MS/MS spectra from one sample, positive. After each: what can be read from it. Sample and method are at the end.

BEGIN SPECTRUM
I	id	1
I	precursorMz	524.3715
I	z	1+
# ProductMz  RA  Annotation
86.097  63  C5H12N+
104.108  317  C5H14NO+
125.000  63  C2H6O4P+
133.085  33
140.068  35
184.075  936  C5H15NO4P+
185.073  33
284.208  30
327.202  47
341.311  59
354.187  35
419.255  30
426.929  30
506.355  76
521.311  90
522.313  42
522.351  124
524.372  999  C26H55NO7P+ precursor
END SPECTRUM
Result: Lipid: LPC 18:0 (C26H54NO7P, [M+H]+). The spectrum gives chain length, not branching or attachment site. Retention time: 9.8 min.

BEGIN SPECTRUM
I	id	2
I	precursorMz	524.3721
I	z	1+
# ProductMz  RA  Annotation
87.104  67
104.108  289  C5H14NO+
125.001  188  C2H6O4P+
145.110  56
166.065  97
184.075  675  C5H15NO4P+
217.115  53
337.210  84
338.217  60
341.303  67
432.222  63
502.291  58
506.354  115
507.359  62
521.301  140
522.306  95
522.373  83
524.372  999  C26H55NO7P+ precursor
END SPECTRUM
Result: Lipid: LPC 18:0 (C26H54NO7P, [M+H]+). Retention time: 10.6 min.

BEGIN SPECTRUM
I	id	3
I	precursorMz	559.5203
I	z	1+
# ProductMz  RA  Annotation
104.109  59  C5H14NO+
109.102  84  C8H13+
114.092  67  C6H12NO+
121.102  47  C9H13+
135.118  52  C10H15+
142.123  63  C8H16NO+
147.117  55  C11H15+
149.135  54
151.149  51  C11H19+
165.165  50  C12H21+
196.176  43
245.228  301  C18H29+
263.239  567  C18H31O+
264.242  73
280.264  999  C18H34NO+
281.268  193
282.269  49
501.294  59
END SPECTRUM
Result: The ion is C36H67N2O2+. Retention time: 9.7 min.

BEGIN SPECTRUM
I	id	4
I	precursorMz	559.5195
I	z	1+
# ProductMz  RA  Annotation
81.071  50  C6H9+
95.086  60  C7H11+
97.102  38
109.102  68  C8H13+
114.092  37
121.102  37
123.117  54  C9H15+
147.117  40
165.165  43  C12H21+
170.154  43
179.180  43  C13H23+
184.170  37
245.227  225  C18H29+
246.231  41
263.238  557  C18H31O+
264.242  103
280.265  999  C18H34NO+
281.268  208
END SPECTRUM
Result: The ion is C36H67N2O2+. Retention time: 9.8 min.

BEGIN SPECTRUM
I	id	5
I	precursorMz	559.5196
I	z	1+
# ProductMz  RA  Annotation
81.071  91  C6H9+
95.087  93  C7H11+
97.103  46
109.103  83
119.086  51  C9H11+
121.101  49  C9H13+
123.117  91  C9H15+
133.103  45  C10H13+
137.133  55  C10H17+
142.125  49
149.133  52  C11H17+
151.149  52  C11H19+
165.163  49
245.227  238  C18H29+
263.237  547
264.240  131
280.264  999  C18H34NO+
281.267  208
END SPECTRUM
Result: The ion is C36H67N2O2+. Retention time: 9.6 min.

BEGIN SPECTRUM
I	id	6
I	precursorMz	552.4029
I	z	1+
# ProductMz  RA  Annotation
86.097  51  C5H12N+
104.108  369  C5H14NO+
105.112  17
125.001  114  C2H6O4P+
166.060  16
184.074  941  C5H15NO4P+
185.078  64
256.262  11
258.111  22
295.121  14
337.210  12
369.328  22
506.365  11
534.389  89
535.402  14
552.404  999  C28H59NO7P+ precursor
END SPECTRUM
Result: LPC 20:0, C28H58NO7P, [M+H]+; lysophosphatidylcholine by its class-specific fragments. Retention time: 10.0 min.

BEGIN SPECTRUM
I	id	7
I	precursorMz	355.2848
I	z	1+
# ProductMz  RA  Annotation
81.071  223  C6H9+
95.086  341  C7H11+
109.102  227  C8H13+
121.102  118  C9H13+
123.118  128  C9H15+
133.103  95  C10H13+
135.118  91  C10H15+
137.134  130  C10H17+
147.117  98
163.151  79
165.166  106
175.148  94
179.181  96  C13H23+ loss of C8H16O4
245.228  641  C18H29+ loss of C3H10O4
263.237  999
264.241  273
337.277  386
355.286  103  C21H39O4+ precursor
END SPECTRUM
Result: Lipid MG 18:2 (C21H38O4, [M+H]+), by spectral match. Retention time: 9.8 min.

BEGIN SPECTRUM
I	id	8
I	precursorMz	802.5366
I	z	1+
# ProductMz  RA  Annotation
86.098  50
95.085  13
125.001  76
146.983  120  C2H5NaO4P+
184.074  999
185.077  38
603.534  16
619.470  50
620.471  37
625.510  16
743.458  11
744.464  21
800.585  11
802.534  216  C44H78NNaO8P+ precursor
END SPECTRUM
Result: The ion is C44H78NNaO8P+. Retention time: 10.5 min.

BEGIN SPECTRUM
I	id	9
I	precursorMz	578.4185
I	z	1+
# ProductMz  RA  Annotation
86.098  29
104.107  313  C5H14NO+
105.109  36
125.002  63
153.058  16
166.062  69
184.074  928  C5H15NO4P+
185.074  69
186.080  31
251.151  13
258.112  23
395.349  26
449.776  13
560.404  49
561.418  22
575.395  27
576.411  16
578.418  999
END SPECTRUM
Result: LPC 22:1, C30H60NO7P, [M+H]+; lysophosphatidylcholine by its class-specific fragments. Retention time: 10.1 min.

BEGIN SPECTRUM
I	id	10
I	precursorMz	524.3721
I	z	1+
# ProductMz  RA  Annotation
85.066  35
101.060  33
104.108  349  C5H14NO+
105.112  33
125.001  94  C2H6O4P+
135.116  44
150.107  31
184.074  936  C5H15NO4P+
185.076  63
263.243  50
335.122  31
335.165  40
341.304  42
506.361  57
521.307  79
522.307  61
522.365  78
524.373  999  C26H55NO7P+ precursor
END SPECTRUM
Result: [M+H]+ of LPC 18:0, C26H54NO7P (rule-based lipid annotation). Branching and the place of the chain on the backbone are not determined. Retention time: 9.8 min.

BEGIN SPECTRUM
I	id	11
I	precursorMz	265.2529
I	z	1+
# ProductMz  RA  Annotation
81.071  57  C6H9+ loss of C12H24O
83.087  100
93.071  45  C7H9+ loss of C11H24O
95.086  148  C7H11+ loss of C11H22O
97.101  94  C7H13+ loss of C11H20O
107.086  35  C8H11+ loss of C10H22O
109.102  81  C8H13+ loss of C10H20O
111.081  53  C7H11O+ loss of C11H22
111.118  69  C8H15+ loss of C10H18O
121.102  90  C9H13+ loss of C9H20O
135.118  123  C10H15+ loss of C8H18O
139.113  33  C9H15O+ loss of C9H18
149.134  65  C11H17+ loss of C7H16O
151.149  40  C11H19+ loss of C7H14O
163.149  58  C12H19+ loss of C6H14O
247.242  165  C18H31+ loss of H2O
248.246  41
265.253  999  C18H33O+ precursor
END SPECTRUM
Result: The ion is C18H33O+. Likely class: Fatty Acyls. Retention time: 10.3 min.

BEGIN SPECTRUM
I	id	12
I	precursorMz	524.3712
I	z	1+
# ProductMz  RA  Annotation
86.095  18
104.107  232  C5H14NO+
105.111  71
125.001  117  C2H6O4P+
126.003  19
137.097  23
184.074  999  C5H15NO4P+
185.078  18
254.283  19
319.193  26
341.306  21
374.258  61
409.208  24
478.329  22
506.367  79
521.311  70
522.359  76
524.373  636  C26H55NO7P+ precursor
END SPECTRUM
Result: [M+H]+ of LPC 18:0, C26H54NO7P (rule-based lipid annotation). Retention time: 9.7 min.

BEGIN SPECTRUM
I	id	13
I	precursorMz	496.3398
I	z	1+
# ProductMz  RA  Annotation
86.097  71  C5H12N+
104.108  391  C5H14NO+
125.000  154  C2H6O4P+
178.102  52
184.075  752  C5H15NO4P+
216.063  56
247.144  51
271.950  52
281.257  49
324.329  56  C21H42NO+ loss of C3H9O6P
355.319  508
356.329  98
476.357  57
478.329  155
479.333  159
484.294  70
493.538  59
496.342  999  C24H51NO7P+ precursor
END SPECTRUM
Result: The ion is C24H51NO7P+. Retention time: 9.5 min.

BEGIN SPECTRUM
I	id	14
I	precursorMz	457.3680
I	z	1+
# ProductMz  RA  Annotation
105.072  72
133.102  127  C10H13+
149.133  63  C11H17+
159.118  74  C12H15+
163.149  217  C12H19+
177.168  194
217.198  62
231.211  436
257.227  68  C19H29+
297.677  103
315.229  86
337.203  84
393.350  188
439.360  999  C30H47O2+ loss of H2O
440.348  171
440.376  102
441.727  61
457.367  222  C30H49O3+ precursor
END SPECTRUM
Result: The ion is C30H49O3+. Likely class: Prenol lipids. Retention time: 9.6 min.
Chance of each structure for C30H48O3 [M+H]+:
  Oleanolic acid, CC1(C)CCC2(C(=O)O)CCC3(C)C(=CCC4C5(C)CCC(O)C(C)(C)C5CCC43C)C2C1, p=0.10
  Masticadienolic acid, CC(=CCCC(C)C1CCC2(C)C3=CCC4C(C)(C)C(O)CCC4(C)C3CCC12C)C(=O)O, p=0.08
  28-oxoallobetulin, CC1(C)CCC23CCC4(C)C(CCC5C6(C)CCC(O)C(C)(C)C6CCC54C)C2C1OC3=O, p=0.05
  CC1CCC2(CO)CCC3(C)C(=CC(=O)C4C5(C)CCC(O)C(C)(C)C5CCC43C)C2C1C, p=0.03
  other, p=0.74

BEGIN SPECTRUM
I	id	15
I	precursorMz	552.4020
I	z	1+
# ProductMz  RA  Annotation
86.098  26
104.108  272  C5H14NO+
105.111  8
125.001  55  C2H6O4P+
166.062  12
184.074  602  C5H15NO4P+
185.078  28
186.084  7
258.111  14
369.335  12
370.338  9
534.393  51  C28H57NO6P+ loss of H2O
535.395  12
552.402  999  C28H59NO7P+ precursor
END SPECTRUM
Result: lysophosphatidylcholine; LPC 20:0; C28H58NO7P; [M+H]+. Retention time: 10.0 min.

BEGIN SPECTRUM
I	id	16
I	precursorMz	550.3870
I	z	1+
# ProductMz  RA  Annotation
79.059  14
86.097  63  C5H12N+
104.108  410  C5H14NO+
125.001  61  C2H6O4P+
163.018  16
166.064  16
176.126  13
177.117  12
184.074  999  C5H15NO4P+
185.077  26
258.107  45
319.194  14
488.284  28
532.390  24
534.398  21
547.371  16
548.342  15
550.387  569  C28H57NO7P+ precursor
END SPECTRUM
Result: Level 3: LPC 20:1 | C28H56NO7P | [M+H]+. Retention time: 9.4 min.

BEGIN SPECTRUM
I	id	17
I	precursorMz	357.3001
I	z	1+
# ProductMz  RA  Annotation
81.071  157  C6H9+
83.086  190  C6H11+
85.104  110
93.071  116  C7H9+
95.085  214  C7H11+
97.066  69  C6H9O+
97.103  73  C7H13+
109.102  191  C8H13+
121.101  171  C9H13+
135.117  211  C10H15+
247.244  428  C18H31+ loss of C3H10O4
248.247  76
265.254  999  C18H33O+ loss of C3H8O3
266.254  129
283.265  111  C18H35O2+ loss of C3H6O2
339.292  592  C21H39O3+ loss of H2O
340.298  210
357.301  72  C21H41O4+ precursor
END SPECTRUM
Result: C21H40O4, [M+H]+: MG 18:1 or an isomer (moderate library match). Double-bond position and branching are not determined. Compound class: monoacylglycerol. Retention time: 10.4 min.

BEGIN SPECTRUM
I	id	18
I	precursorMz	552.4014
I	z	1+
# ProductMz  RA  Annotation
86.097  40  C5H12N+
89.063  20
104.108  204  C5H14NO+
125.001  55  C2H6O4P+
184.073  951  C9H12O4+•
185.077  48
186.076  21
258.111  19
279.233  67  C18H31O2+
319.197  47
337.205  65
369.333  19
412.781  72
413.274  30
506.363  49  C26H53NO6P+ loss of C2H6O
534.387  39
550.380  24
552.402  999  C28H59NO7P+ precursor
END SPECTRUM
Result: Fragments are those of a lysophosphatidylcholine. Mass fits LPC 20:0, C28H58NO7P, as [M+H]+. Retention time: 9.9 min.

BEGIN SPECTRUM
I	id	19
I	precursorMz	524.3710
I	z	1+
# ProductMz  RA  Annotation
86.099  21
95.086  22
104.107  381  C5H14NO+
105.113  37
125.000  67  C2H6O4P+
163.012  32
169.096  28
184.074  959  C5H15NO4P+
185.076  48
247.128  21
258.108  42
312.296  22
341.302  49
450.299  27
521.312  85
522.314  28
522.358  54
524.372  999  C26H55NO7P+ precursor
END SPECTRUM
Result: Lipid: LPC 18:0 (C26H54NO7P, [M+H]+). Retention time: 9.7 min.

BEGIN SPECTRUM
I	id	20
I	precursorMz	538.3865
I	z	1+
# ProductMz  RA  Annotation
86.097  36
104.108  108  C5H14NO+
125.001  41  C2H6O4P+
166.063  14
184.074  999  C5H15NO4P+
185.077  55
355.324  17
371.266  13
520.377  29
538.388  664  C27H57NO7P+ precursor
END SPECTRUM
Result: Fragments are those of a lysophosphatidylcholine. Mass fits LPC 19:0, C27H56NO7P, as [M+H]+. Retention time: 9.4 min.

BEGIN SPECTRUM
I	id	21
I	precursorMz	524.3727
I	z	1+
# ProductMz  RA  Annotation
104.109  268
107.048  80
151.075  66
178.905  62
184.075  999  C5H15NO4P+
185.077  120
250.107  71
296.153  67
342.300  80
390.747  131
398.753  94
413.289  69
506.792  71
521.317  263
522.302  135
522.359  182
522.583  80
524.371  991  C26H55NO7P+ precursor
END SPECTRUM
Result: Fragments are those of a lysophosphatidylcholine. Mass fits LPC 18:0, C26H54NO7P, as [M+H]+. Retention time: 10.7 min.

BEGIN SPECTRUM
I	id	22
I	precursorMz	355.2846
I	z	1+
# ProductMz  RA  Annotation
81.071  177
95.086  170  C7H11+
109.102  191  C8H13+
121.102  96  C9H13+
123.117  159  C9H15+
133.102  78  C10H13+
137.133  78  C10H17+
161.133  95  C12H17+ loss of C9H22O4
163.150  97  C12H19+ loss of C9H20O4
175.148  89  C13H19+ loss of C8H20O4
179.180  101  C13H23+ loss of C8H16O4
245.227  633  C18H29+ loss of C3H10O4
246.231  88
263.238  999  C18H31O+ loss of C3H8O3
264.241  207
337.275  473  C21H37O3+ loss of H2O
338.278  116
355.288  94  C21H39O4+ precursor
END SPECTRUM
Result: C21H38O4, seen as [M+H]+: MG 18:2. Double-bond position and branching are not determined. Retention time: 9.8 min.

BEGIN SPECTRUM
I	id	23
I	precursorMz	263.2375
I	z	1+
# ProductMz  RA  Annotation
81.070  172  C6H9+ loss of C12H22O
83.087  31  C6H11+ loss of C12H20O
95.087  124  C7H11+ loss of C11H20O
97.103  33  C7H13+ loss of C11H18O
108.088  36
109.102  185  C8H13+ loss of C10H18O
121.103  40
123.117  78  C9H15+ loss of C9H16O
133.102  41  C10H13+ loss of C8H18O
137.134  93  C10H17+ loss of C8H14O
147.117  32  C11H15+ loss of C7H16O
149.135  61
161.134  43  C12H17+ loss of C6H14O
163.151  53
165.163  44
189.165  47  C14H21+ loss of C4H10O
245.227  120  C18H29+ loss of H2O
263.238  999  C18H31O+ precursor
END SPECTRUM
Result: The ion is C18H31O+. Likely class: Fatty Acyls. Retention time: 9.7 min.

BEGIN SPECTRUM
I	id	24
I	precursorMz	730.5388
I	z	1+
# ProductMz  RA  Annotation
86.098  36
104.110  23
125.001  107  C2H6O4P+
163.015  21
184.074  999  C5H15NO4P+
185.076  52
186.075  32
319.193  22
336.185  18
337.204  52  C19H29O5+
377.265  58
412.780  39
506.354  16
589.555  26
590.417  31
727.568  18
728.441  24
730.537  306  C40H77NO8P+ precursor
END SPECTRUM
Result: [M+H]+ of PC 32:2, C40H76NO8P (rule-based lipid annotation). Retention time: 9.9 min.

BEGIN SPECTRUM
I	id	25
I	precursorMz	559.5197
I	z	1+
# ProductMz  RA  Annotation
81.071  79  C6H9+
95.087  75  C7H11+
109.102  76  C8H13+
114.091  48  C6H12NO+
123.118  41  C9H15+
128.107  42  C7H14NO+
137.133  52  C10H17+
156.140  41  C9H18NO+
161.134  39
165.165  40  C12H21+
184.170  46  C11H22NO+
198.187  39
245.227  181  C18H29+
246.233  40
263.238  557  C18H31O+
264.241  113
280.264  999  C18H34NO+
281.267  229
END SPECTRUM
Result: The ion is C36H67N2O2+. Retention time: 9.7 min.

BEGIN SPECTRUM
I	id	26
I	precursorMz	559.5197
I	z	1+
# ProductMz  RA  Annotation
81.072  59
83.086  44  C6H11+
95.087  61
109.102  86  C8H13+
123.119  53
142.123  42  C8H16NO+
149.132  53
156.141  52
161.134  41  C12H17+
163.148  49
165.166  48  C12H21+
184.169  45
198.188  48
245.228  204  C18H29+
263.238  544  C18H31O+
264.241  121
280.264  999  C18H34NO+
281.267  229
END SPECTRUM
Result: The ion is C36H67N2O2+. Retention time: 9.7 min.

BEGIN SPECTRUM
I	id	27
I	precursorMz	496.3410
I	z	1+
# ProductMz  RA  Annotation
93.070  38
104.108  319  C5H14NO+
123.082  35
125.004  57
184.074  999  C5H15NO4P+
185.081  106  C9H13O4+
195.091  44
355.319  110
371.764  44
405.218  50
413.245  37
416.222  36
478.329  36
479.323  52
484.305  45
486.310  39
493.269  58
496.342  771  C24H51NO7P+ precursor
END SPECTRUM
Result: The ion is C24H51NO7P+. Likely class: Glycerophospholipids. Retention time: 9.5 min.

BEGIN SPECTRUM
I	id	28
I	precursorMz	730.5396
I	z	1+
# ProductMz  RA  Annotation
87.100  17
98.988  12
125.000  56  C2H6O4P+
177.115  14
184.074  999  C5H15NO4P+
185.079  28
186.076  17
319.200  13
337.204  16
377.260  16
506.367  13
543.500  24
589.542  13
589.922  24
590.562  13
727.568  17
728.345  13
730.536  236  C40H77NO8P+ precursor
END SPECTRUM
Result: [M+H]+ of PC 32:2, C40H76NO8P (rule-based lipid annotation). Retention time: 9.9 min.

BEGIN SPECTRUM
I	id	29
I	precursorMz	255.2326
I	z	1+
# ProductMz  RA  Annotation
83.086  630  C6H11+ loss of C10H20O2
85.102  289  C6H13+ loss of C10H18O2
95.087  266  C7H11+ loss of C9H20O2
102.093  331
107.086  230  C8H11+ loss of C8H20O2
109.102  278  C8H13+ loss of C8H18O2
111.081  324  C7H11O+ loss of C9H20O
121.102  371  C9H13+ loss of C7H18O2
123.119  224
125.096  312  C8H13O+ loss of C8H18O
135.118  559  C10H15+ loss of C6H16O2
139.114  380
149.134  363
153.129  351
163.147  277
181.158  247
219.212  997  C16H27+ loss of 2 H2O
237.222  999  C16H29O+ loss of H2O
END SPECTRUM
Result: The ion is C16H31O2+. Likely class: Fatty Acyls. Retention time: 10.1 min.

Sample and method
Species: Mus musculus
Mass spectrometer: maXis 4G
Extract: methanol
Material: peripheral blood plasma
Setting: germ-free
Dose: undiluted
Project: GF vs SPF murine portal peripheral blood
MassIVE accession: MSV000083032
